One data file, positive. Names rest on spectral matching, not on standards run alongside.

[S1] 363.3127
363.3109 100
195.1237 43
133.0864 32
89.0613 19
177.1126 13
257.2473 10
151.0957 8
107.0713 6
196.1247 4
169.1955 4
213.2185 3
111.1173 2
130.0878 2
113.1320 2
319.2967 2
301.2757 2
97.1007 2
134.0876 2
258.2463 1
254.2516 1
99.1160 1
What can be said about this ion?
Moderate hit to 3,6,9,12-Tetraoxatetracosan-1-ol, O(CCO)CCOCCOCCOCCCCCCCCCCCC; C20H42O5 as [M+H]+. The formula is firmer than the structure. Chain isomers are possible. Eluted at 403 s.
Peak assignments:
- 151.0957: C6H15O4+
- 169.1955: C12H25+
- 195.1237: C8H19O5+
- 213.2185: C14H29O+
- 257.2473: C16H33O2+
- 301.2757: C18H37O3+ (loss of C2H6O2)
- 363.3109: precursor

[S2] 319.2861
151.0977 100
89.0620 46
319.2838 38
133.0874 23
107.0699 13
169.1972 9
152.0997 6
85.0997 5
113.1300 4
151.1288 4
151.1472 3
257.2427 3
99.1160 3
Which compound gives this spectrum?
[M+H]+ of Triethylene Glycol Monododecyl Ether (C18H38O4); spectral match. CCCCCCCCCCCCOCCOCCOCCO Branching and double-bond position are not determined by this spectrum. Eluted at 403 s.
Peak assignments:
- 85.0997: C6H13+
- 99.1160: C7H15+
- 107.0699: C4H11O3+
- 151.0977: C6H15O4+
- 319.2838: precursor

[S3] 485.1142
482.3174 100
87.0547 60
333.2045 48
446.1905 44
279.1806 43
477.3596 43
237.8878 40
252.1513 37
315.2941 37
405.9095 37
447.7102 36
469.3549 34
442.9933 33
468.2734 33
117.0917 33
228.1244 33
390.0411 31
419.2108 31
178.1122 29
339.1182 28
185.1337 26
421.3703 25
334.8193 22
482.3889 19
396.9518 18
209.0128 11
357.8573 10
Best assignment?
No annotation. Eluted at 428 s.

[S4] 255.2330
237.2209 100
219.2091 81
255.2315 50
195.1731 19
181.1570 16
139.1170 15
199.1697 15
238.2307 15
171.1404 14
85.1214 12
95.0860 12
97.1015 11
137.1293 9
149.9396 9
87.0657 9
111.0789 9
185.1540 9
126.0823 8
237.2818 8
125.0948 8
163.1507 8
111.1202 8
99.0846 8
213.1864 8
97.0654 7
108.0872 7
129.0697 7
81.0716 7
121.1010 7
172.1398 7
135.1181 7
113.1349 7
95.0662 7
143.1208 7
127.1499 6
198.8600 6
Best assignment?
Composition C16H31O2+; not identified further. Eluted at 431 s.
Peak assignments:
- 81.0716: C6H9+
- 95.0860: C7H11+
- 97.0654: C6H9O+
- 97.1015: C7H13+
- 111.0789: C7H11O+
- 121.1010: C9H13+
- 125.0948: C8H13O+
- 135.1181: C10H15+
- 181.1570: C12H21O+ (loss of C4H10O)
- 185.1540: C11H21O2+ (loss of C5H10)
- 195.1731: C13H23O+ (loss of C3H8O)
- 199.1697: C12H23O2+ (loss of C4H8)
- 213.1864: C13H25O2+ (loss of C3H6)
- 219.2091: C16H27+ (loss of 2 H2O)
- 237.2209: C16H29O+ (loss of H2O)
- 255.2315: precursor

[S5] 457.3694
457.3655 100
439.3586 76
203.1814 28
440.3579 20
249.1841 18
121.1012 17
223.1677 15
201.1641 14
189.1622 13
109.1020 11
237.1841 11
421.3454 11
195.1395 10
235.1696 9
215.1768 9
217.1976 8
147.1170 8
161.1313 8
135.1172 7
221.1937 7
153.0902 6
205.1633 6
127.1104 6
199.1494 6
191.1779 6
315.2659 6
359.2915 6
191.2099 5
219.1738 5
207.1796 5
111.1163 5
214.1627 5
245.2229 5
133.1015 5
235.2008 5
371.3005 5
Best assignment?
Composition C30H49O3+; not identified further. Eluted at 435 s.
Peak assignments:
- 109.1020: C8H13+
- 111.1163: C8H15+
- 121.1012: C9H13+
- 127.1104: C8H15O+
- 133.1015: C10H13+
- 135.1172: C10H15+
- 147.1170: C11H15+
- 153.0902: C9H13O2+
- 161.1313: C12H17+
- 189.1622: C14H21+
- 191.1779: C14H23+
- 195.1395: C12H19O2+
- 199.1494: C15H19+
- 201.1641: C15H21+
- 203.1814: C15H23+
- 215.1768: C16H23+
- 219.1738: C15H23O+
- 223.1677: C14H23O2+
- 235.1696: C15H23O2+
- 237.1841: C15H25O2+
- 249.1841: C16H25O2+
- 315.2659: C22H35O+
- 359.2915: C24H39O2+ (loss of C6H10O)
- 421.3454: C30H45O+ (loss of 2 H2O)
- 439.3586: C30H47O2+ (loss of H2O)
- 457.3655: precursor

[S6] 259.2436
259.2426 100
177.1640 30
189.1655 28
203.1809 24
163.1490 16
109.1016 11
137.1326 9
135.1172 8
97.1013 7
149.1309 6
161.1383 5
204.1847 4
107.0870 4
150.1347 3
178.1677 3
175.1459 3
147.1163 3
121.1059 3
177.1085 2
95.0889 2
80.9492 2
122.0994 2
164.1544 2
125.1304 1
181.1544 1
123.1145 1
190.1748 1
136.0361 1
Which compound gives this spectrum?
Composition C19H31+; not identified further. Eluted at 441 s.
Peak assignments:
- 97.1013: C7H13+
- 107.0870: C8H11+
- 109.1016: C8H13+
- 135.1172: C10H15+
- 137.1326: C10H17+
- 147.1163: C11H15+
- 149.1309: C11H17+
- 163.1490: C12H19+ (loss of C7H12)
- 175.1459: C13H19+ (loss of C6H12)
- 177.1640: C13H21+ (loss of C6H10)
- 189.1655: C14H21+ (loss of C5H10)
- 203.1809: C15H23+ (loss of C4H8)
- 259.2426: precursor

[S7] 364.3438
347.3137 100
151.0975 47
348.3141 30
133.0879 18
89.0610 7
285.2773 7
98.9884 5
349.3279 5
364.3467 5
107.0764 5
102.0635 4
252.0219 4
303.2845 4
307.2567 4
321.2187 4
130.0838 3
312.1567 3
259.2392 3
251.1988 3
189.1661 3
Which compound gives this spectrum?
Composition C20H46NO4+; not identified further. Likely class: Organooxygen compounds. Eluted at 446 s.
Peak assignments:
- 151.0975: C6H15O4+
- 285.2773: C18H37O2+ (loss of C2H9NO2)
- 347.3137: C20H43O4+ (loss of NH3)
- 348.3141: C19H42NO4+ (loss of CH4)

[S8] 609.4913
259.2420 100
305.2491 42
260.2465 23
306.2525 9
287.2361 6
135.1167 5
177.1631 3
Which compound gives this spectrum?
Composition C40H65O4+; not identified further. Eluted at 447 s.
Peak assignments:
- 135.1167: C10H15+
- 259.2420: C19H31+
- 287.2361: C20H31O+
- 305.2491: C20H33O2+
Possible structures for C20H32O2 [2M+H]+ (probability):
- 8(14)-Abietenic acid, CC(C)C1C=C2CCC3C(C)(C(=O)O)CCCC3(C)C2CC1 (0.30)
- Dihydroisopimaric acid, CCC1(C)CCC2C(=CCC3C(C)(C(=O)O)CCCC23C)C1 (0.11)
- CC(C)C1CCC2(C)C(CCC3C4(C)CCCC32OC4=O)C1 (0.07)
- something else (0.52)

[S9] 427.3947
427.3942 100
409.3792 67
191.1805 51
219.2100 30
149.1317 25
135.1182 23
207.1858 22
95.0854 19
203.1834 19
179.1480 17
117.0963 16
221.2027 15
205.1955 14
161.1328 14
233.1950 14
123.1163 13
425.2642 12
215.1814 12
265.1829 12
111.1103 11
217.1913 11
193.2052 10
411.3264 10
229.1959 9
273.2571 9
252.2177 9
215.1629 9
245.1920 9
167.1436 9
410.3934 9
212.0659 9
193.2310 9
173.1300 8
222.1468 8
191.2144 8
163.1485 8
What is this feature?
Composition C30H51O+; not identified further. Eluted at 472 s.
Peak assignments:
- 95.0854: C7H11+
- 123.1163: C9H15+
- 135.1182: C10H15+
- 149.1317: C11H17+
- 161.1328: C12H17+
- 163.1485: C12H19+
- 167.1436: C11H19O+
- 191.1805: C14H23+
- 205.1955: C15H25+
- 215.1814: C16H23+
- 219.2100: C16H27+
- 229.1959: C17H25+
- 245.1920: C17H25O+
- 273.2571: C20H33+
- 409.3792: C30H49+ (loss of H2O)
- 427.3942: precursor

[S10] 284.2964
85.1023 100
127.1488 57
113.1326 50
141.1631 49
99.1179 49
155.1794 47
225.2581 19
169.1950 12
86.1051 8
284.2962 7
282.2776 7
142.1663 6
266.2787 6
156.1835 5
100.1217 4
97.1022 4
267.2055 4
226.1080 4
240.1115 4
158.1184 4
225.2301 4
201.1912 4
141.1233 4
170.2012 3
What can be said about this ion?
Composition C18H38NO+; not identified further. Eluted at 480 s.
Peak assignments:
- 85.1023: C6H13+
- 97.1022: C7H13+
- 99.1179: C7H15+
- 113.1326: C8H17+
- 127.1488: C9H19+
- 141.1631: C10H21+
- 155.1794: C11H23+
- 169.1950: C12H25+
- 225.2581: C16H33+ (loss of C2H5NO)
- 284.2962: precursor

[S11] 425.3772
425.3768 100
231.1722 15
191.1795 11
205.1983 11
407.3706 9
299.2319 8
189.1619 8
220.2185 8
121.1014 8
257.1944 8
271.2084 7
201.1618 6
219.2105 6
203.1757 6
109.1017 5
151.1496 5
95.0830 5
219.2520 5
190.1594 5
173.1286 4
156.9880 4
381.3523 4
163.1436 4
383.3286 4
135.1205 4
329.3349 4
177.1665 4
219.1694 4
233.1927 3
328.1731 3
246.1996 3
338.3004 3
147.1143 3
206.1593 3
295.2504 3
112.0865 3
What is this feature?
Composition C30H49O+; not identified further. Eluted at 485 s.
Peak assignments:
- 109.1017: C8H13+
- 121.1014: C9H13+
- 151.1496: C11H19+
- 189.1619: C14H21+
- 191.1795: C14H23+
- 201.1618: C15H21+
- 219.2105: C16H27+
- 231.1722: C16H23O+
- 271.2084: C19H27O+
- 381.3523: C28H45+ (loss of C2H4O)
- 383.3286: C27H43O+ (loss of C3H6)
- 407.3706: C30H47+ (loss of H2O)
- 425.3768: precursor

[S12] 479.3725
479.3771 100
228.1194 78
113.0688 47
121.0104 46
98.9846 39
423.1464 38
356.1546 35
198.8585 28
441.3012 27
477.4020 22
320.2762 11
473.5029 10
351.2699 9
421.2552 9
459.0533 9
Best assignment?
Unassigned. Eluted at 540 s.

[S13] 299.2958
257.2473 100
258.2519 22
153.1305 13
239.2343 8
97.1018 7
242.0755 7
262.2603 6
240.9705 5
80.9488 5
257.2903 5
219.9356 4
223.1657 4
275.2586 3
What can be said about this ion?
C19H39O2+; most likely C19H38O2 as [M+H]+. No structure assigned. Eluted at 541 s.
Peak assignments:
- 97.1018: C7H13+
- 239.2343: C16H31O+ (loss of C3H8O)
- 257.2473: C16H33O2+ (loss of C3H6)
Possible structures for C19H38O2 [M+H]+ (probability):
- Isopropyl palmitate, CCCCCCCCCCCCCCCC(=O)OC(C)C (0.52)
- Propyl palmitate, CCCCCCCCCCCCCCCC(=O)OCCC (0.05)
- something else (0.43)

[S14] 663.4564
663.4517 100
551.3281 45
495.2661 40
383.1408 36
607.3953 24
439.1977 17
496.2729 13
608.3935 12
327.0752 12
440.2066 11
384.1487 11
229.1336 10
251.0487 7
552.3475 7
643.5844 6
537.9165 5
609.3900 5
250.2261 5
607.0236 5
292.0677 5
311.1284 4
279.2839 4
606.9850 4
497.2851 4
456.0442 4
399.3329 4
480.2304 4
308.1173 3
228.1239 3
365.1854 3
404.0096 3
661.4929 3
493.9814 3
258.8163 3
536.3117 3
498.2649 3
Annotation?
C42H63O4P, [M+H]+: Tris(2,4-di-tert-butylphenyl)phosphate or an isomer (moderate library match). CC(C)(C)c1ccc(OP(=O)(Oc2ccc(C(C)(C)C)cc2C(C)(C)C)Oc2ccc(C(C)(C)C)cc2C(C)(C)C)c(C(C)(C)C)c1. Eluted at 567 s.
Peak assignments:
- 327.0752: C18H16O4P+
- 383.1408: C22H24O4P+
- 495.2661: C30H40O4P+
- 551.3281: C34H48O4P+
- 607.3953: C38H56O4P+ (loss of C4H8)
- 663.4517: precursor

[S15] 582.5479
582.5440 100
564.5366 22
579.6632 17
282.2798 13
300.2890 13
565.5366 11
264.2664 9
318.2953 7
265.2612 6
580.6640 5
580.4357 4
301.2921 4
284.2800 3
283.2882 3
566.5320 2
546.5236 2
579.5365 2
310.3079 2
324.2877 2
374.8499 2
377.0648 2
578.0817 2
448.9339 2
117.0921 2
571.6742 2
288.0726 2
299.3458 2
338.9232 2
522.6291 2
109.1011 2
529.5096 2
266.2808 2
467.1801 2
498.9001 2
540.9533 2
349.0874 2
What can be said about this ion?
Composition C36H72NO4+; not identified further. Eluted at 577 s.
Peak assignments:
- 109.1011: C8H13+
- 117.0921: C6H13O2+
- 264.2664: C18H34N+
- 266.2808: C18H36N+
- 282.2798: C18H36NO+
- 300.2890: C18H38NO2+
- 310.3079: C20H40NO+
- 324.2877: C20H38NO2+
- 546.5236: C36H68NO2+ (loss of 2 H2O)
- 564.5366: C36H70NO3+ (loss of H2O)
- 582.5440: precursor

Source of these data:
MS platform: maXis
Study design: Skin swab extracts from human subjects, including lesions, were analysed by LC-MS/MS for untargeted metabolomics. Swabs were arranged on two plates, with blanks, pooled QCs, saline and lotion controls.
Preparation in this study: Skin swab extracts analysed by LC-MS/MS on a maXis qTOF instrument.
Run type: pooled QC
Project: skin swabs
